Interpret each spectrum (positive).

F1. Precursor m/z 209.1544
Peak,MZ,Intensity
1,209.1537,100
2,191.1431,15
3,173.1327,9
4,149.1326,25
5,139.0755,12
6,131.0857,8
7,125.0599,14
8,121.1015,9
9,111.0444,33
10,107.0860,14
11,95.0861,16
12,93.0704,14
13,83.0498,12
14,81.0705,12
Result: Composition C13H21O2+; not identified further. RT = 591 s.
Assigned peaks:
  209.1537 = precursor
  191.1431 = C13H19O+ (H2O lost)
  173.1327 = C13H17+ (2 H2O lost)
  149.1326 = C11H17+ (C2H4O2 lost)
  139.0755 = C8H11O2+ (C5H10 lost)
  131.0857 = C10H11+ (C3H10O2 lost)
  125.0599 = C7H9O2+ (C6H12 lost)
  121.1015 = C9H13+ (C4H8O2 lost)
  111.0444 = C6H7O2+ (C7H14 lost)
  107.0860 = C8H11+
  95.0861 = C7H11+
  93.0704 = C7H9+
  83.0498 = C5H7O+
  81.0705 = C6H9+

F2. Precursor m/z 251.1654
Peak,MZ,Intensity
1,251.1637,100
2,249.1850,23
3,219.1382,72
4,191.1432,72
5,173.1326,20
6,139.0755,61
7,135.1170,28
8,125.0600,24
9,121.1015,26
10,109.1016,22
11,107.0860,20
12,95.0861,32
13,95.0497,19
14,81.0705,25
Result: Composition C15H23O3+; not identified further. RT = 589 s.
Assigned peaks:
  251.1637 = precursor
  219.1382 = C14H19O2+ (CH4O lost)
  191.1432 = C13H19O+ (C2H4O2 lost)
  173.1326 = C13H17+ (C2H6O3 lost)
  139.0755 = C8H11O2+
  135.1170 = C10H15+
  125.0600 = C7H9O2+
  121.1015 = C9H13+
  109.1016 = C8H13+
  107.0860 = C8H11+
  95.0861 = C7H11+
  95.0497 = C6H7O+
  81.0705 = C6H9+

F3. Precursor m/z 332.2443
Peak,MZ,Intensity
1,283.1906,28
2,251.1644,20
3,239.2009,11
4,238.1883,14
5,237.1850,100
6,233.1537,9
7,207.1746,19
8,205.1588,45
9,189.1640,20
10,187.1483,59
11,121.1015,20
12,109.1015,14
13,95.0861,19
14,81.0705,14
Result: Composition C17H34NO5+; not identified further. RT = 593 s.
Assigned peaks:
  283.1906 = C16H27O4+ (CH7NO lost)
  251.1644 = C15H23O3+ (C2H11NO2 lost)
  239.2009 = C15H27O2+ (C2H7NO3 lost)
  237.1850 = C15H25O2+ (C2H9NO3 lost)
  233.1537 = C15H21O2+ (C2H13NO3 lost)
  207.1746 = C14H23O+
  205.1588 = C14H21O+
  189.1640 = C14H21+
  187.1483 = C14H19+
  121.1015 = C9H13+
  109.1015 = C8H13+
  95.0861 = C7H11+
  81.0705 = C6H9+

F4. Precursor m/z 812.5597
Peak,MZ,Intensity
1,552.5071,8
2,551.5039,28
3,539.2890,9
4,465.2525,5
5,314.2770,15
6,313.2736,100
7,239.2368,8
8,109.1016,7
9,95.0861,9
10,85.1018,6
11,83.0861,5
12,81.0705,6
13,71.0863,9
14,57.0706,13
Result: SQDG 16:0_16:0, C41H78O12S, [M+NH4]+; sulfoquinovosyldiacylglycerol by its class-specific fragments. RT = 597 s.
Assigned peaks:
  551.5039 = C35H67O4+
  539.2890 = C25H47O10S+
  465.2525 = C22H41O8S+
  313.2736 = C19H37O3+
  239.2368 = C16H31O+
  109.1016 = C8H13+
  95.0861 = C7H11+
  85.1018 = C6H13+
  83.0861 = C6H11+
  81.0705 = C6H9+
  71.0863 = C5H11+
  57.0706 = C4H9+

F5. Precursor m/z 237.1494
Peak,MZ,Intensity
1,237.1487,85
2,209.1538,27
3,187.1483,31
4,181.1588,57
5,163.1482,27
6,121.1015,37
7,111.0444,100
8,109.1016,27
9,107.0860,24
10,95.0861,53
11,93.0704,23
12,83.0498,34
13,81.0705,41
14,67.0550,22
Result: Composition C14H21O3+; not identified further. RT = 590 s.
Assigned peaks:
  237.1487 = precursor
  209.1538 = C13H21O2+ (CO lost)
  181.1588 = C12H21O+ (C2O2 lost)
  163.1482 = C12H19+ (C2H2O3 lost)
  121.1015 = C9H13+
  111.0444 = C6H7O2+
  109.1016 = C8H13+
  107.0860 = C8H11+
  95.0861 = C7H11+
  93.0704 = C7H9+
  83.0498 = C5H7O+
  81.0705 = C6H9+
  67.0550 = C5H7+

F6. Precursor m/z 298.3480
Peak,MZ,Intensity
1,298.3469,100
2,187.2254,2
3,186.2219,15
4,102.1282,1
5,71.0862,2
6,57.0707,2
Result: Composition C20H44N+; not identified further. Likely class: Organonitrogen compounds. RT = 593 s.
Assigned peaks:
  298.3469 = precursor
  186.2219 = C12H28N+
  102.1282 = C6H16N+
  71.0862 = C5H11+
  57.0707 = C4H9+

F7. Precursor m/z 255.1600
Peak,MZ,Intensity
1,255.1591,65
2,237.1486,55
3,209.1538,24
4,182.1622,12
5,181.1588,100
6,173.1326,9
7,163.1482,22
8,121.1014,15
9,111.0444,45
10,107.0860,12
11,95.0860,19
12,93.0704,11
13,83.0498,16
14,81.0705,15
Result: Composition C14H23O4+; not identified further. RT = 590 s.
Assigned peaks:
  255.1591 = precursor
  237.1486 = C14H21O3+ (H2O lost)
  209.1538 = C13H21O2+ (CH2O2 lost)
  181.1588 = C12H21O+ (C2H2O3 lost)
  173.1326 = C13H17+ (CH6O4 lost)
  163.1482 = C12H19+ (C2H4O4 lost)
  121.1014 = C9H13+
  111.0444 = C6H7O2+
  107.0860 = C8H11+
  95.0860 = C7H11+
  93.0704 = C7H9+
  83.0498 = C5H7O+
  81.0705 = C6H9+

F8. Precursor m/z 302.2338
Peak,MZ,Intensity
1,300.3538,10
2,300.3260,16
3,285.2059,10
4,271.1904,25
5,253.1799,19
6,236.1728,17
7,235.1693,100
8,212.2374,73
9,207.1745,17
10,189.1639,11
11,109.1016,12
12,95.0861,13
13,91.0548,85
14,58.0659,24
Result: Composition C16H32NO4+; not identified further. RT = 596 s.
Assigned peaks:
  285.2059 = C16H29O4+ (NH3 lost)
  271.1904 = C15H27O4+ (CH5N lost)
  253.1799 = C15H25O3+ (CH7NO lost)
  235.1693 = C15H23O2+ (CH9NO2 lost)
  212.2374 = C14H30N+ (C2H2O4 lost)
  207.1745 = C14H23O+ (C2H9NO3 lost)
  189.1639 = C14H21+
  109.1016 = C8H13+
  95.0861 = C7H11+
  91.0548 = C7H7+

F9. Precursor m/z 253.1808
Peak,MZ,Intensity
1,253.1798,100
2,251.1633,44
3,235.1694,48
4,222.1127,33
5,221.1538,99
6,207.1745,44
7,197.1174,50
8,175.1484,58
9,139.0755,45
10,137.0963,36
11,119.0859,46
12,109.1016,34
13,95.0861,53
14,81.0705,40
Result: Composition C15H25O3+; not identified further. RT = 588 s.
Assigned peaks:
  253.1798 = precursor
  235.1694 = C15H23O2+ (H2O lost)
  221.1538 = C14H21O2+ (CH4O lost)
  207.1745 = C14H23O+ (CH2O2 lost)
  197.1174 = C11H17O3+ (C4H8 lost)
  175.1484 = C13H19+ (C2H6O3 lost)
  139.0755 = C8H11O2+
  137.0963 = C9H13O+
  119.0859 = C9H11+
  109.1016 = C8H13+
  95.0861 = C7H11+
  81.0705 = C6H9+

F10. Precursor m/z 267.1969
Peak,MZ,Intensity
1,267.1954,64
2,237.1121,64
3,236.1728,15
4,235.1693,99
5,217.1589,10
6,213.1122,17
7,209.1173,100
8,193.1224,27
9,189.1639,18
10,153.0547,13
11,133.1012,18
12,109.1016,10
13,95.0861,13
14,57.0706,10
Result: C16H27O3+; most likely C16H26O3 as [M+H]+. No structure assigned. RT = 598 s.
Assigned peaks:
  267.1954 = precursor
  235.1693 = C15H23O2+ (CH4O lost)
  217.1589 = C15H21O+ (CH6O2 lost)
  209.1173 = C12H17O3+ (C4H10 lost)
  193.1224 = C12H17O2+ (C4H10O lost)
  189.1639 = C14H21+ (C2H6O3 lost)
  153.0547 = C8H9O3+
  133.1012 = C10H13+
  109.1016 = C8H13+
  95.0861 = C7H11+
  57.0706 = C4H9+

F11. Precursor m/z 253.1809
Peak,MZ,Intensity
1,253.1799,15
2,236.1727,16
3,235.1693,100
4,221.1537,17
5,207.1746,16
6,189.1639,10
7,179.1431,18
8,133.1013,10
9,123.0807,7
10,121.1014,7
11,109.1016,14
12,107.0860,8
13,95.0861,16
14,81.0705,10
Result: Composition C15H25O3+; not identified further. RT = 596 s.
Assigned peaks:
  253.1799 = precursor
  235.1693 = C15H23O2+ (H2O lost)
  221.1537 = C14H21O2+ (CH4O lost)
  207.1746 = C14H23O+ (CH2O2 lost)
  189.1639 = C14H21+ (CH2O2 + H2O lost)
  179.1431 = C12H19O+ (C3H6O2 lost)
  133.1013 = C10H13+
  123.0807 = C8H11O+
  121.1014 = C9H13+
  109.1016 = C8H13+
  107.0860 = C8H11+
  95.0861 = C7H11+
  81.0705 = C6H9+

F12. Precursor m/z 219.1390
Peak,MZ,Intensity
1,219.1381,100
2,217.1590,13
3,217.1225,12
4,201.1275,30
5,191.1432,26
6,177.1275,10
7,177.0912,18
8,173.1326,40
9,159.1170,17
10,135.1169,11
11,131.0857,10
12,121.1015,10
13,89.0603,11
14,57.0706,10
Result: Composition C14H19O2+; not identified further. RT = 589 s.
Assigned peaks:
  219.1381 = precursor
  201.1275 = C14H17O+ (H2O lost)
  191.1432 = C13H19O+ (CO lost)
  177.1275 = C12H17O+ (C2H2O lost)
  177.0912 = C11H13O2+ (C3H6 lost)
  173.1326 = C13H17+ (CH2O2 lost)
  159.1170 = C12H15+ (C2H4O2 lost)
  135.1169 = C10H15+ (C4H4O2 lost)
  131.0857 = C10H11+ (C4H8O2 lost)
  121.1015 = C9H13+ (C5H6O2 lost)
  57.0706 = C4H9+

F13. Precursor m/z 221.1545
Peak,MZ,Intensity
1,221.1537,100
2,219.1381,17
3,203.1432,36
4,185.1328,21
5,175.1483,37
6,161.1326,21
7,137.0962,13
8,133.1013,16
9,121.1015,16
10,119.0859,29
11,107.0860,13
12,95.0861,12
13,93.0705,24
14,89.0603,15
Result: Composition C14H21O2+; not identified further. May be an in-source fragment of F9. RT = 588 s.
Assigned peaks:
  221.1537 = precursor
  203.1432 = C14H19O+ (H2O lost)
  185.1328 = C14H17+ (2 H2O lost)
  175.1483 = C13H19+ (CH2O2 lost)
  161.1326 = C12H17+ (C2H4O2 lost)
  137.0962 = C9H13O+ (C5H8O lost)
  133.1013 = C10H13+ (C4H8O2 lost)
  121.1015 = C9H13+
  119.0859 = C9H11+
  107.0860 = C8H11+
  95.0861 = C7H11+
  93.0705 = C7H9+

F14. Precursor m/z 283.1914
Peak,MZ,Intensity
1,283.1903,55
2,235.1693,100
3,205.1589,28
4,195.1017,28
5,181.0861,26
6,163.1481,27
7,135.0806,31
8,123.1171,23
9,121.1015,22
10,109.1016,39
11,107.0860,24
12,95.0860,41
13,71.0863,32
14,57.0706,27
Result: Composition C16H27O4+; not identified further. RT = 595 s.
Assigned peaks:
  283.1903 = precursor
  235.1693 = C15H23O2+ (CH4O2 lost)
  205.1589 = C14H21O+ (C2H6O3 lost)
  195.1017 = C11H15O3+ (C5H12O lost)
  181.0861 = C10H13O3+
  163.1481 = C12H19+
  135.0806 = C9H11O+
  123.1171 = C9H15+
  121.1015 = C9H13+
  109.1016 = C8H13+
  107.0860 = C8H11+
  95.0860 = C7H11+
  71.0863 = C5H11+
  57.0706 = C4H9+

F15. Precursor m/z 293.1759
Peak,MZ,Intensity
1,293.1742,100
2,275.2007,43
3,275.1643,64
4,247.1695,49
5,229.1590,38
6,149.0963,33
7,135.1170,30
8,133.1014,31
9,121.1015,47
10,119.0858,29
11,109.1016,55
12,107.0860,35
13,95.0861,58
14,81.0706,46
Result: Composition C17H25O4+; not identified further. RT = 592 s.
Assigned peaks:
  293.1742 = precursor
  275.1643 = C17H23O3+ (H2O lost)
  247.1695 = C16H23O2+ (CH2O2 lost)
  229.1590 = C16H21O+ (CH2O2 + H2O lost)
  149.0963 = C10H13O+
  135.1170 = C10H15+
  133.1014 = C10H13+
  121.1015 = C9H13+
  119.0858 = C9H11+
  109.1016 = C8H13+
  107.0860 = C8H11+
  95.0861 = C7H11+
  81.0706 = C6H9+

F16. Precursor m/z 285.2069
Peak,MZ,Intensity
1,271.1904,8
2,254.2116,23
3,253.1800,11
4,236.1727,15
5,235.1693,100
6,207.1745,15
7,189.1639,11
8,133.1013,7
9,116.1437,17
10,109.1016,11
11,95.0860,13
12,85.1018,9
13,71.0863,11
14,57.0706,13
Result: C16H29O4+; most likely C16H28O4 as [M+H]+. No structure assigned. RT = 596 s.
Assigned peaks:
  271.1904 = C15H27O4+ (CH2 lost)
  253.1800 = C15H25O3+ (CH4O lost)
  235.1693 = C15H23O2+ (CH6O2 lost)
  207.1745 = C14H23O+ (C2H6O3 lost)
  189.1639 = C14H21+ (C2H8O4 lost)
  133.1013 = C10H13+
  109.1016 = C8H13+
  95.0860 = C7H11+
  85.1018 = C6H13+
  71.0863 = C5H11+
  57.0706 = C4H9+

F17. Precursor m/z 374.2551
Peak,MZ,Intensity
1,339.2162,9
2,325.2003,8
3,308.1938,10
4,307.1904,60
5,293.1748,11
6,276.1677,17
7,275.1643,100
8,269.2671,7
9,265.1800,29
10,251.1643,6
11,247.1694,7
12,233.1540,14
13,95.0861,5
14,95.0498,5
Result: C19H36NO6+; most likely C19H32O6 as [M+NH4]+. No structure assigned. RT = 588 s.
Assigned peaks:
  339.2162 = C19H31O5+ (H2O + NH3 lost)
  307.1904 = C18H27O4+ (CH9NO2 lost)
  293.1748 = C17H25O4+ (C2H11NO2 lost)
  275.1643 = C17H23O3+ (C2H13NO3 lost)
  265.1800 = C16H25O3+
  247.1694 = C16H23O2+
  95.0861 = C7H11+
  95.0498 = C6H7O+

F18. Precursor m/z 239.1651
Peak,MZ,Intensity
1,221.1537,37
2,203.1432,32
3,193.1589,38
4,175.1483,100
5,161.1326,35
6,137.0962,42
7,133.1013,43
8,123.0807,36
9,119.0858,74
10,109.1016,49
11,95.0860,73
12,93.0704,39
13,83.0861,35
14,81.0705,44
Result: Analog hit: Brassylic acid | O=C(O)CCCCCCCCCCCC(=O)O | [M+H-H2O]+ | delta +12.0000 | +C. Ion formula C14H23O3+. The link is tentative. RT = 586 s.
Assigned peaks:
  221.1537 = C14H21O2+ (H2O lost)
  203.1432 = C14H19O+ (2 H2O lost)
  193.1589 = C13H21O+ (CH2O2 lost)
  175.1483 = C13H19+ (CH2O2 + H2O lost)
  161.1326 = C12H17+ (C2H6O3 lost)
  137.0962 = C9H13O+
  133.1013 = C10H13+
  123.0807 = C8H11O+
  119.0858 = C9H11+
  109.1016 = C8H13+
  95.0860 = C7H11+
  93.0704 = C7H9+
  83.0861 = C6H11+
  81.0705 = C6H9+

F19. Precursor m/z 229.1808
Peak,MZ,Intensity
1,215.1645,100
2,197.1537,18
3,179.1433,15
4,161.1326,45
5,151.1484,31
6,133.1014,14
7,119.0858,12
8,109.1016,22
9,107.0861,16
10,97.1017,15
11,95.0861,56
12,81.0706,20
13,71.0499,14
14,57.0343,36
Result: C13H25O3+; most likely C13H24O3 as [M+H]+. No structure assigned. Likely class: Fatty Acyls. RT = 587 s.
Assigned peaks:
  215.1645 = C12H23O3+ (CH2 lost)
  197.1537 = C12H21O2+ (CH4O lost)
  179.1433 = C12H19O+ (CH6O2 lost)
  161.1326 = C12H17+ (CH8O3 lost)
  151.1484 = C11H19+ (C2H6O3 lost)
  133.1014 = C10H13+ (C3H12O3 lost)
  119.0858 = C9H11+
  109.1016 = C8H13+
  107.0861 = C8H11+
  97.1017 = C7H13+
  95.0861 = C7H11+
  81.0706 = C6H9+
  71.0499 = C4H7O+
  57.0343 = C3H5O+

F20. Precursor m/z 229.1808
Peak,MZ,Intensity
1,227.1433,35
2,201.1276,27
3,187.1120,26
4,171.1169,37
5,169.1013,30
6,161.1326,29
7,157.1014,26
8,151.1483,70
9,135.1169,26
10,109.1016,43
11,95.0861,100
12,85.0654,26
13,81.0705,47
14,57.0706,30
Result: C13H25O3+; most likely C13H24O3 as [M+H]+. No structure assigned. RT = 593 s.
Assigned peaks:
  161.1326 = C12H17+ (CH8O3 lost)
  151.1483 = C11H19+ (C2H6O3 lost)
  135.1169 = C10H15+ (C3H10O3 lost)
  109.1016 = C8H13+
  95.0861 = C7H11+
  85.0654 = C5H9O+
  81.0705 = C6H9+
  57.0706 = C4H9+

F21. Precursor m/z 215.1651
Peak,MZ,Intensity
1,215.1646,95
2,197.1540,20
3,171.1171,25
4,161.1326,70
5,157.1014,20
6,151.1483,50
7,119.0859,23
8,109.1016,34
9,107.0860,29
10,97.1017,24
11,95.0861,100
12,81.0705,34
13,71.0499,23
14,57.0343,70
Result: Composition C12H23O3+; not identified further. RT = 587 s.
Assigned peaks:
  215.1646 = precursor
  197.1540 = C12H21O2+ (H2O lost)
  161.1326 = C12H17+ (3 H2O lost)
  151.1483 = C11H19+ (CH2O2 + H2O lost)
  119.0859 = C9H11+ (C3H12O3 lost)
  109.1016 = C8H13+
  107.0860 = C8H11+
  97.1017 = C7H13+
  95.0861 = C7H11+
  81.0705 = C6H9+
  71.0499 = C4H7O+
  57.0343 = C3H5O+

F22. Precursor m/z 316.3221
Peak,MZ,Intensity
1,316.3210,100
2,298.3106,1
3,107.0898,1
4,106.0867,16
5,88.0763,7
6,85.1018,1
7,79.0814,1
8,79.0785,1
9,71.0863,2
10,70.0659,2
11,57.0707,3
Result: Composition C19H42NO2+; not identified further. RT = 586 s.
Assigned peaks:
  316.3210 = precursor
  298.3106 = C19H40NO+ (H2O lost)
  85.1018 = C6H13+
  71.0863 = C5H11+
  57.0707 = C4H9+

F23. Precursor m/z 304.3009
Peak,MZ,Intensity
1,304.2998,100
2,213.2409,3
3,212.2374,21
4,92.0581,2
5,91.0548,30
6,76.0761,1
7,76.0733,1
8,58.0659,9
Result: Composition C21H38N+; not identified further. Likely class: Benzene and substituted derivatives. RT = 592 s.
Assigned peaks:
  304.2998 = precursor
  212.2374 = C14H30N+ (C7H8 lost)
  91.0548 = C7H7+
  58.0659 = C3H8N+

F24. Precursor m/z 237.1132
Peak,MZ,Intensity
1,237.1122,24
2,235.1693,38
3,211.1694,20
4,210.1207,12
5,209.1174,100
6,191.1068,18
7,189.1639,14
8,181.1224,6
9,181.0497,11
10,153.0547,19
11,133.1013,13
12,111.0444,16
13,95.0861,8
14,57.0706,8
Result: Composition C13H17O4+; not identified further. RT = 598 s.
Ranked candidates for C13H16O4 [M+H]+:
  CC1(C)CC(=O)C2=C(C1)OC1OC(=O)CC21C, p=0.10
  CC1(C)CC(=O)C2=C(C1)OC1(CCC(=O)O1)C2, p=0.06
  other, p=0.84
Assigned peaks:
  237.1122 = precursor
  209.1174 = C12H17O3+ (CO lost)
  191.1068 = C12H15O2+ (CH2O2 lost)
  181.1224 = C11H17O2+ (C2O2 lost)
  181.0497 = C9H9O4+ (C4H8 lost)
  153.0547 = C8H9O3+ (C5H8O lost)
  133.1013 = C10H13+
  111.0444 = C6H7O2+
  95.0861 = C7H11+
  57.0706 = C4H9+

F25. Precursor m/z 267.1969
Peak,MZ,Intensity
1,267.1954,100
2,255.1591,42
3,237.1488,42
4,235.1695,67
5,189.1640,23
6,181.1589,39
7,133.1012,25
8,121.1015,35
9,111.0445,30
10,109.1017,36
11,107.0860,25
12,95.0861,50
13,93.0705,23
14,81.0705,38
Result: Composition C16H27O3+; not identified further. RT = 592 s.
Assigned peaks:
  267.1954 = precursor
  237.1488 = C14H21O3+ (C2H6 lost)
  235.1695 = C15H23O2+ (CH4O lost)
  189.1640 = C14H21+ (C2H6O3 lost)
  181.1589 = C12H21O+ (C4H6O2 lost)
  133.1012 = C10H13+
  121.1015 = C9H13+
  111.0445 = C6H7O2+
  109.1017 = C8H13+
  107.0860 = C8H11+
  95.0861 = C7H11+
  93.0705 = C7H9+
  81.0705 = C6H9+

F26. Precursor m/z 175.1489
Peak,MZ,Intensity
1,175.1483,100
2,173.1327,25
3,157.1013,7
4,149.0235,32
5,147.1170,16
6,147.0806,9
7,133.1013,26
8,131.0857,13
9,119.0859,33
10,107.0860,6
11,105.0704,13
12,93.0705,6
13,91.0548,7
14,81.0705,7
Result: Composition C13H19+; not identified further. RT = 594 s.
Ranked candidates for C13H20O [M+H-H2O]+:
  Ionone, CC(=O)C=CC1C(C)=CCCC1(C)C, p=0.16
  C=C(C)C1CC=C(C)C(O)(C=CC)C1, p=0.05
  other, p=0.79
Assigned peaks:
  175.1483 = precursor
  147.1170 = C11H15+ (C2H4 lost)
  133.1013 = C10H13+ (C3H6 lost)
  131.0857 = C10H11+ (C3H8 lost)
  119.0859 = C9H11+ (C4H8 lost)
  107.0860 = C8H11+ (C5H8 lost)
  105.0704 = C8H9+ (C5H10 lost)
  93.0705 = C7H9+ (C6H10 lost)
  91.0548 = C7H7+ (C6H12 lost)
  81.0705 = C6H9+ (C7H10 lost)

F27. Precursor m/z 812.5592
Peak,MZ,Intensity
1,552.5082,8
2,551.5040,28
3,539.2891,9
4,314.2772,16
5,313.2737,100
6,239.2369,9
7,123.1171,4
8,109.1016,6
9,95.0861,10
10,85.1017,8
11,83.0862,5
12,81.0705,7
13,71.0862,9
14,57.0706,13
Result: sulfoquinovosyldiacylglycerol; SQDG 16:0_16:0; C41H78O12S; [M+NH4]+. RT = 592 s.
Assigned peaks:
  551.5040 = C35H67O4+
  539.2891 = C25H47O10S+
  313.2737 = C19H37O3+
  239.2369 = C16H31O+
  109.1016 = C8H13+
  95.0861 = C7H11+
  85.1017 = C6H13+
  83.0862 = C6H11+
  81.0705 = C6H9+
  71.0862 = C5H11+
  57.0706 = C4H9+

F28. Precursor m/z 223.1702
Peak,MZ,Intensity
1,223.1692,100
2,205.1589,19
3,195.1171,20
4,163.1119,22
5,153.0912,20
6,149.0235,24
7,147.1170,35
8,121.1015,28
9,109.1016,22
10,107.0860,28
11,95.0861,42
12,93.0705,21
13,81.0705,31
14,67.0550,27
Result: Composition C14H23O2+; not identified further. RT = 593 s.
Assigned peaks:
  223.1692 = precursor
  205.1589 = C14H21O+ (H2O lost)
  163.1119 = C11H15O+ (C3H8O lost)
  153.0912 = C9H13O2+ (C5H10 lost)
  147.1170 = C11H15+ (C3H8O2 lost)
  121.1015 = C9H13+
  109.1016 = C8H13+
  107.0860 = C8H11+
  95.0861 = C7H11+
  93.0705 = C7H9+
  81.0705 = C6H9+
  67.0550 = C5H7+

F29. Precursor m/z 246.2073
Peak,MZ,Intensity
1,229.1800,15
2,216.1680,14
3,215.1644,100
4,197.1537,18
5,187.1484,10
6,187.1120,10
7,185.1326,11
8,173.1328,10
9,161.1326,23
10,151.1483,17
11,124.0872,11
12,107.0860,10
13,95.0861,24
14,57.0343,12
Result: C13H28NO3+; most likely C13H24O3 as [M+NH4]+. No structure assigned. RT = 587 s.
Assigned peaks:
  229.1800 = C13H25O3+ (NH3 lost)
  215.1644 = C12H23O3+ (CH5N lost)
  197.1537 = C12H21O2+ (CH7NO lost)
  161.1326 = C12H17+ (CH11NO3 lost)
  151.1483 = C11H19+ (C2H9NO3 lost)
  107.0860 = C8H11+
  95.0861 = C7H11+
  57.0343 = C3H5O+

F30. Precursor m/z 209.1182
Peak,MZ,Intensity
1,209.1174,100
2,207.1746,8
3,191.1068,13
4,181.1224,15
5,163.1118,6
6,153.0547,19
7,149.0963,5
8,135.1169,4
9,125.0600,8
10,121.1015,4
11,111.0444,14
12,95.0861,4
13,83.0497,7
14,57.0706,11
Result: Composition C12H17O3+; not identified further. RT = 597 s.
Assigned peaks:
  209.1174 = precursor
  191.1068 = C12H15O2+ (H2O lost)
  181.1224 = C11H17O2+ (CO lost)
  163.1118 = C11H15O+ (CH2O2 lost)
  153.0547 = C8H9O3+ (C4H8 lost)
  149.0963 = C10H13O+ (C2H4O2 lost)
  135.1169 = C10H15+ (C2H2O3 lost)
  125.0600 = C7H9O2+ (C5H8O lost)
  121.1015 = C9H13+ (C3H4O3 lost)
  111.0444 = C6H7O2+ (C6H10O lost)
  95.0861 = C7H11+
  83.0497 = C5H7O+
  57.0706 = C4H9+

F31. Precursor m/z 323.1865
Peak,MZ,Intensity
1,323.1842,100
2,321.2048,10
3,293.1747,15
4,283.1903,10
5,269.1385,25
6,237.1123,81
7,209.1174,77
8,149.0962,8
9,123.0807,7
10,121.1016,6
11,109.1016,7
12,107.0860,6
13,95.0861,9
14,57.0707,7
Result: No annotation. RT = 597 s

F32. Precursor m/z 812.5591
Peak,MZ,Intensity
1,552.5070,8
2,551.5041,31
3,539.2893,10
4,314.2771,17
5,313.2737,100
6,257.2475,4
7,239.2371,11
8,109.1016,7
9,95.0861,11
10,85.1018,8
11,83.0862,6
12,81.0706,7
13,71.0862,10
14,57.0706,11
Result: sulfoquinovosyldiacylglycerol; SQDG 16:0_16:0; C41H78O12S; [M+NH4]+. RT = 586 s.
Assigned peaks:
  551.5041 = C35H67O4+
  539.2893 = C25H47O10S+
  313.2737 = C19H37O3+
  239.2371 = C16H31O+
  109.1016 = C8H13+
  95.0861 = C7H11+
  85.1018 = C6H13+
  83.0862 = C6H11+
  81.0706 = C6H9+
  71.0862 = C5H11+
  57.0706 = C4H9+

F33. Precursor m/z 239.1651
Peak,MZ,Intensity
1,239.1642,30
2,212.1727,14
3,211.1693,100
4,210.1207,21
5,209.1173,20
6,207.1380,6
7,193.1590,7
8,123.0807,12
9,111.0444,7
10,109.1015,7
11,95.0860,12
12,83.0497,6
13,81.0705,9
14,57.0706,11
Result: Composition C14H23O3+; not identified further. RT = 598 s.
Assigned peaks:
  239.1642 = precursor
  211.1693 = C13H23O2+ (CO lost)
  209.1173 = C12H17O3+ (C2H6 lost)
  207.1380 = C13H19O2+ (CH4O lost)
  193.1590 = C13H21O+ (CH2O2 lost)
  123.0807 = C8H11O+
  111.0444 = C6H7O2+
  109.1015 = C8H13+
  95.0860 = C7H11+
  83.0497 = C5H7O+
  81.0705 = C6H9+
  57.0706 = C4H9+

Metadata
Listed for the study as a whole: Synechococcus, environmental samples
Mass spectrometer: Q Exactive HF-X
Preparation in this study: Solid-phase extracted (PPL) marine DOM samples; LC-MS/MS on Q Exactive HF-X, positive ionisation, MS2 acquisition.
Method: positive mode, MS2, Q Exactive HF-X
Study: DOM Interlab-LCMS 2021 - lab 18
Accession: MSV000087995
